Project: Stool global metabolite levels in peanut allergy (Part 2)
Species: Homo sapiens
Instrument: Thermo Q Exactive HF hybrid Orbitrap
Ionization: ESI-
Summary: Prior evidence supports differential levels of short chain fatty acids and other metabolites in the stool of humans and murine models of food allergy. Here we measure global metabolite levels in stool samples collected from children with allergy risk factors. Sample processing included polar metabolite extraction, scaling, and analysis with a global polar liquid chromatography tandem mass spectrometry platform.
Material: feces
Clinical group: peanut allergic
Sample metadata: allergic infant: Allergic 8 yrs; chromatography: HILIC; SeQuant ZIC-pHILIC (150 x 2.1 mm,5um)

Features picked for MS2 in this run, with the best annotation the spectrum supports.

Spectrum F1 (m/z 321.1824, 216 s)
strong (>30%): 259.1819 [C16H23N2O- (CH2O3 lost)] 166.0869 [C9H12NO2-] 321.1797 [C17H25N2O4- precursor]
medium (5-30%): 124.0760 [C7H10NO-] 134.0967 [C9H12N-] 209.1295 [C11H17N2O2-] 154.0868 [C8H12NO2-] 59.0128 166.1217
weak (<5%): 86.0602 [C4H8NO-] 303.1717 211.1452 84.0444 131.0348
Call: Composition C17H25N2O4-; not identified further. (p = 0.96)

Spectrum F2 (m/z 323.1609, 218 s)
strong (>30%): 136.0760 [C8H10NO-] 261.1613 [C15H21N2O2- (CH2O3 lost)]
medium (5-30%): 137.0600 [C8H9O2-] 323.1619 [C16H23N2O5- precursor]
weak (<5%): 121.0523 305.1489 279.1676
Call: Ion C16H23N2O5-, likely [M-H]- of C16H24N2O5; structure open. (p = 0.81)

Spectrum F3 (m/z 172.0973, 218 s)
strong (>30%): 130.0865 [C6H12NO2- (C2H2O lost)] 172.0974 [C8H14NO3- precursor]
medium (5-30%): 116.0709 [C5H10NO2- (C3H4O lost)] 128.1072 [C7H14NO- (CO2 lost)]
weak (<5%): 88.0394
Call: Composition C8H14NO3-; not identified further. Class: Carboxylic acids and derivatives. (p = 1.00)

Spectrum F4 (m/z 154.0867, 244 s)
strong (>30%): 84.0081 [C3H2NO2- (C5H10 lost)] 154.0867 [C8H12NO2- precursor]
medium (5-30%): 124.0760 [C7H10NO- (CH2O lost)] 136.0760 [C8H10NO- (H2O lost)]
weak (<5%): 133.1276
Call: Formula only (level 4): C8H13NO2, [M-H]-.

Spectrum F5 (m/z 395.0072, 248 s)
strong (>30%): 395.0081 [C12H18Cl3O8- precursor]
medium (5-30%): 359.0314 [C12H17Cl2O8- (HCl lost)]
weak (<5%): 300.3229 79.0707
Call: Sucralose, OCC1OC(OC2(CCl)OC(CCl)C(O)C2O)C(O)C(O)C1Cl or a close isomer (C12H19Cl3O8, [M-H]-). (p = 0.92).
Structure candidates for C12H19Cl3O8 [M-H]-, most likely first: Sucralose, OCC1OC(OC2(CCl)OC(CCl)C(O)C2O)C(O)C(O)C1Cl, p=0.48; OCC1OC(OC2(CCl)OC(CO)C(Cl)C2O)C(O)C(O)C1Cl, p=0.06; not listed, p=0.46

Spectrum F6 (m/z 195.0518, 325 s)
strong (>30%): 195.0519 [C7H7N4O3- precursor]
medium (5-30%): 180.0285 [C6H4N4O3-•] 137.0222 [C5H3N3O2-•]
weak (<5%): 110.0349 135.0442 [C6H5N3O-•] 136.0380 121.0144 165.0661
Call: Ion C7H7N4O3-, likely [M-H]- of C7H8N4O3; structure open. (p = 0.98).
Structure candidates for C7H8N4O3 [M-H]-, most likely first: 1,7-dimethyluric acid, Cn1c(=O)[nH]c2[nH]c(=O)n(C)c2c1=O, p=0.40; 6,8-dihydroxy-3,7-dimethylpurin-2-one, Cn1c(=O)[nH]c(=O)c2c1[nH]c(=O)n2C, p=0.07; 3-hydroxy-1,8-dimethyl-7H-purine-2,6-dione, Cc1nc2c([nH]1)c(=O)n(C)c(=O)n2O, p=0.05; 1,9-dimethyluric acid, Cn1c(=O)[nH]c2c([nH]c(=O)n2C)c1=O, p=0.03; not listed, p=0.45

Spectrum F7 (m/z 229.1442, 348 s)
strong (>30%): 229.1445 [C12H21O4- precursor]
medium (5-30%): 211.1338 [C12H19O3- (H2O lost)] 167.1435 [C11H19O- (CH2O3 lost)]
weak (<5%): 211.0621 139.0394
Call: Ion C12H21O4-, likely [M-H]- of C12H22O4; structure open. Class: Fatty Acyls. (p = 0.97).
Structure candidates for C12H22O4 [M-H]-, most likely first: Dodecanedioic acid, O=C(O)CCCCCCCCCCC(=O)O, p=0.30; not listed, p=0.70

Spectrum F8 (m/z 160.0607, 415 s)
strong (>30%): 74.0237 116.0344 [C4H6NO3- (C2H4O lost)]
medium (5-30%): 160.0609 [C6H10NO4- precursor] 98.0237 116.0494 70.0287 72.0443 98.0596 118.0493
Call: C6H11NO4, [M-H]-, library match (level 2). SMILES N(=C(C)O)C(C(=O)O)C(C)O

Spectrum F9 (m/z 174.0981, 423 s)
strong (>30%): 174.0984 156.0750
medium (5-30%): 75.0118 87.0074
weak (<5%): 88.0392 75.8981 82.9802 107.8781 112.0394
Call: Unassigned.

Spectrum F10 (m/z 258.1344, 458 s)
strong (>30%): 258.1348 [C12H20NO5- precursor] 130.0864 [C6H12NO2-]
medium (5-30%): 83.0493 [C5H7O-] 196.1338 [C11H18NO2- (CH2O3 lost)] 240.1242 [C12H18NO4- (H2O lost)]
weak (<5%): 81.0334 88.0392 214.1449 [C11H20NO3- (CO2 lost)]
Call: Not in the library, but it fragments like Adipoylglycine (O=C(O)CCCCC(=O)NCC(=O)O) offset by +56.0626 = +C4H8. That gives C12H21NO5 ([M-H]-). The scaffold is a hypothesis.

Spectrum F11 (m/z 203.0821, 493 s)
strong (>30%): 203.0823 [C11H11N2O2- precursor] 116.0496
medium (5-30%): 159.0921 [C10H11N2- (CO2 lost)] 142.0654 [C10H8N- (CH3NO2 lost)] 74.0236 72.0080
weak (<5%): 186.0555 [C11H8NO2- (NH3 lost)] 130.0653
Call: [M-H]-, C11H12N2O2, c1ccc2c(CC(N)C(=O)O)c[nH]c2c1, Tryptophan [level 2]

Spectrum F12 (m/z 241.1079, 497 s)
strong (>30%): 241.1082 [C12H17O5- precursor] 181.0865 [C10H13O3- (C2H4O2 lost)]
medium (5-30%): 59.0127 179.1070 [C11H15O2- (CH2O3 lost)]
weak (<5%): 223.0979 [C12H15O4- (H2O lost)] 83.0492 135.0804 197.1184 81.0335
Call: Composition C12H17O5-; not identified further. (p = 1.00)

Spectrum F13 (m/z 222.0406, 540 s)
strong (>30%): 160.0399 [C9H6NO2- (CH2O3 lost)] 162.0191 222.0410 [C10H8NO5- precursor]
medium (5-30%): 150.0555 [C8H8NO2- (C2O3 lost)] 91.0179 178.0506 [C9H8NO3- (CO2 lost)] 134.0603 [C8H8NO- (C2O4 lost)] 176.0351 [C9H6NO3- (CH2O2 lost)] 132.0447 [C8H6NO- (C2H2O4 lost)] 108.0445 [C6H6NO-]
weak (<5%): 159.0326 134.0238 131.0365 104.0496
Call: Composition C10H8NO5-; not identified further. (p = 1.00)

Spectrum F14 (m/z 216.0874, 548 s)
strong (>30%): 216.0874 [C9H14NO5- precursor] 128.0345 [C5H6NO3- (C4H8O2 lost)] 87.0441 172.0975 [C8H14NO3- (CO2 lost)] 198.0767 [C9H12NO4- (H2O lost)] 102.0551
medium (5-30%): 128.1072 [C7H14NO- (C2O4 lost)] 86.0601 [C4H8NO-] 146.0450
weak (<5%): 154.0863
Call: Composition C9H14NO5-; not identified further. Class: Carboxylic acids and derivatives. (p = 1.00)

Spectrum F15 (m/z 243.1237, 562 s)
strong (>30%): 243.1241 [C12H19O5- precursor]
medium (5-30%): 163.1123 [C11H15O- (CH4O4 lost)] 225.1132 [C12H17O4- (H2O lost)] 181.1231 [C11H17O2- (CH2O3 lost)]
weak (<5%): 96.9593 97.0647 199.1332 [C11H19O3- (CO2 lost)] 153.1275 81.0447 151.1122 [C10H15O- (C2H4O4 lost)]
Call: Ion C12H19O5-, likely [M-H]- of C12H20O5; structure open. (p = 0.97)

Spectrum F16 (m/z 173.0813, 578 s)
strong (>30%): 173.0815 [C8H13O4- precursor] 111.0807 [C7H11O- (CH2O3 lost)]
medium (5-30%): 83.0493 [C5H7O- (C3H6O3 lost)]
weak (<5%): 129.0914 [C7H13O2- (CO2 lost)] 109.0648 57.0334
Call: Suberic acid, C8H14O4, [M-H]-, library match (level 2). SMILES O=C(O)CCCCCCC(=O)O. Class: Fatty Acyls.

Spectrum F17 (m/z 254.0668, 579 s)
strong (>30%): 254.0675 [C11H12NO6- precursor]
medium (5-30%): 128.0345 [C5H6NO3-] 210.0770 [C10H12NO4- (CO2 lost)] 69.0335
weak (<5%): 154.0505 [C7H8NO3-] 182.0812 125.0235 [C6H5O3-] 141.0419 59.0125 168.0645 82.0286 152.0344 142.0498 96.0441
Call: Ion C11H12NO6-, likely [M-H]- of C11H13NO6; structure open. Class: Carboxylic acids and derivatives. (p = 0.95).
Structure candidates for C11H13NO6 [M-H]-, most likely first: 2-[(2-methylfuran-3-carbonyl)amino]pentanedioic acid, Cc1occc1C(=O)NC(CCC(=O)O)C(=O)O, p=0.16; not listed, p=0.84

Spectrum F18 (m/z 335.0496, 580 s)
strong (>30%): 167.0206 [C5H3N4O3-]
medium (5-30%): 124.0144
weak (<5%): 96.0194
Call: Composition C10H7N8O6-; not identified further. (p = 0.95)

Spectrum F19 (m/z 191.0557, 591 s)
strong (>30%): 191.0560 [C7H11O6- precursor]
medium (5-30%): 85.0286 [C4H5O2-]
weak (<5%): 93.0337 [C6H5O- (CH6O5 lost)] 87.0080 [C3H3O3-] 127.0391 59.0127 71.0126 83.0491 173.0445 81.0335
Call: Level 2: Quinic acid | C7H12O6 | [M-H]- | O=C(O)C1(O)CC(O)C(O)C(O)C1. Compound class: Organic oxygen compounds / Organooxygen compounds.

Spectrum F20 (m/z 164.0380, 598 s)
strong (>30%): 164.0381 [C5H10NO3S- precursor] 100.0395 [C4H6NO2- (CH4OS lost)] 79.9563 63.9614 76.9692
medium (5-30%): 147.0445 72.0081 [C2H2NO2- (C3H8OS lost)] 149.0146 60.9743 80.9640
Call: Methionine sulfoxide, C5H11NO3S, [M-H]-, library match (level 2). SMILES C(=O)(O)C(N)CCS(C)=O A positional isomer or stereoisomer could give the same spectrum. Compound class: Organic acids and derivatives > Carboxylic acids and derivatives.

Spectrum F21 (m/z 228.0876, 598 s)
strong (>30%): 228.0879 [C10H14NO5- precursor]
medium (5-30%): 84.0445 [C4H6NO-] 166.0868 [C9H12NO2- (CH2O3 lost)] 184.0978 [C9H14NO3- (CO2 lost)]
weak (<5%): 110.0237 116.0708 [C5H10NO2-] 210.0772 [C10H12NO4- (H2O lost)] 111.0079 [C5H3O3-] 99.0441 156.1026 [C8H14NO2- (C2O3 lost)] 183.9097 107.8842
Call: Composition C10H14NO5-; not identified further. Class: Carboxylic acids and derivatives. (p = 0.97)

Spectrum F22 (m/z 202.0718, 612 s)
strong (>30%): 202.0718 [C8H12NO5- precursor] 128.0345 [C5H6NO3- (C3H6O2 lost)] 158.0816 [C7H12NO3- (CO2 lost)] 73.0285 102.0551 184.0609 [C8H10NO4- (H2O lost)]
medium (5-30%): 114.0916 [C6H12NO- (C2O4 lost)] 72.0444 146.0453 [C5H8NO4- (C3H4O lost)]
weak (<5%): 140.0710 [C7H10NO2- (CH2O3 lost)] 59.0126
Call: Composition C8H12NO5-; not identified further. Class: Carboxylic acids and derivatives. (p = 1.00)

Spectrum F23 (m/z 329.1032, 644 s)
strong (>30%): 285.1137 [C17H17O4- (CO2 lost)] 241.1237 [C16H17O2- (C2O4 lost)]
medium (5-30%): 267.1031 [C17H15O3- (CH2O3 lost)] 121.0288 [C7H5O2-] 106.0413
weak (<5%): 329.1029 [C18H17O6- precursor] 149.0598 147.0437 92.0252 134.0724
Call: Ion C18H17O6-, likely [M-H]- of C18H18O6; structure open. (p = 0.94).
Structure candidates for C18H18O6 [M-H]-, most likely first: O=C(O)c1c(O)cccc1CCCCc1cccc(O)c1C(=O)O (in silico), p=0.11; O=C(O)c1ccc(O)cc1CCCCc1cc(O)ccc1C(=O)O, p=0.07; O=C(O)C(Cc1cccc(O)c1)C(Cc1cccc(O)c1)C(=O)O (in silico), p=0.03; not listed, p=0.79

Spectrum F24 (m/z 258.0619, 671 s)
strong (>30%): 258.0627 [C10H12NO7- precursor] 124.0395 [C6H6NO2-] 115.0028 [C4H3O4-] 85.0285 196.0612 [C9H10NO4- (CH2O3 lost)] 240.0515 [C10H10NO6- (H2O lost)]
medium (5-30%): 152.0709 [C8H10NO2-] 110.0237 71.0129 [C3H3O2-] 178.0507 [C9H8NO3- (CH4O4 lost)] 134.0603 [C8H8NO-] 142.0501 [C6H8NO3-] 214.0719 [C9H12NO5- (CO2 lost)] 96.0446 [C5H6NO-]
Call: Composition C10H12NO7-; not identified further. (p = 0.95)

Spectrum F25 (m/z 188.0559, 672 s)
strong (>30%): 128.0345 [C5H6NO3- (C2H4O2 lost)] 188.0560 [C7H10NO5- precursor] 170.0453 [C7H8NO4- (H2O lost)] 102.0551 88.0394 [C3H6NO2-] 144.0659 [C6H10NO3- (CO2 lost)] 59.0127
medium (5-30%): 100.0758 98.0238 [C4H4NO2- (C3H6O3 lost)] 116.0345 [C4H6NO3- (C3H4O2 lost)] 58.0285 146.0448 126.0550
weak (<5%): 74.0235
Call: Composition C7H10NO5-; not identified further. (p = 0.92)

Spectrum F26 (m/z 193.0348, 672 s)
strong (>30%): 72.9921 113.0236 [C5H5O3- (CH4O4 lost)] 59.0128 71.0128 193.0346 [C6H9O7- precursor] 85.0285 101.0234
medium (5-30%): 103.0026 131.0340 73.0284 89.0230 157.0131 149.0597 175.0233
Call: Level 3: C6H10O7 | [M-H]- | Glucuronic acid or isomer | C1(O)C(O)C(O)OC(C(=O)O)C1O Could also be sorbosonic acid (O=C(O)C(=O)C(O)C(O)C(O)CO).

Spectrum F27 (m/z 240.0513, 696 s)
strong (>30%): 124.0396 [C6H6NO2-] 94.0288
medium (5-30%): 115.0027 [C4H3O4-] 240.0516 [C10H10NO6- precursor] 66.0338
weak (<5%): 152.0168 71.0127 196.0613 [C9H10NO4- (CO2 lost)] 78.0338
Call: Composition C10H10NO6-; not identified further. (p = 1.00)

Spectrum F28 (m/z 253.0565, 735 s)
strong (>30%): 253.0572 [C8H13O9- precursor] 163.0243 [C5H7O6- (C3H6O3 lost)] 72.9921 [C2HO3-] 133.0134 [C4H5O5-] 101.0235 [C4H5O3-] 71.0128
medium (5-30%): 59.0128 143.0338 89.0234 193.0354 [C6H9O7- (C2H4O2 lost)] 97.0283 113.0237 [C5H5O3-] 125.0231 145.0136 [C5H5O5-]
Call: Composition C8H13O9-; not identified further. (p = 1.00)

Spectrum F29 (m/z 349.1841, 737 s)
strong (>30%): 174.0880 [C6H12N3O3-] 131.0818
Call: Composition C12H25N6O6-; not identified further. Class: Carboxylic acids and derivatives. (p = 0.98)
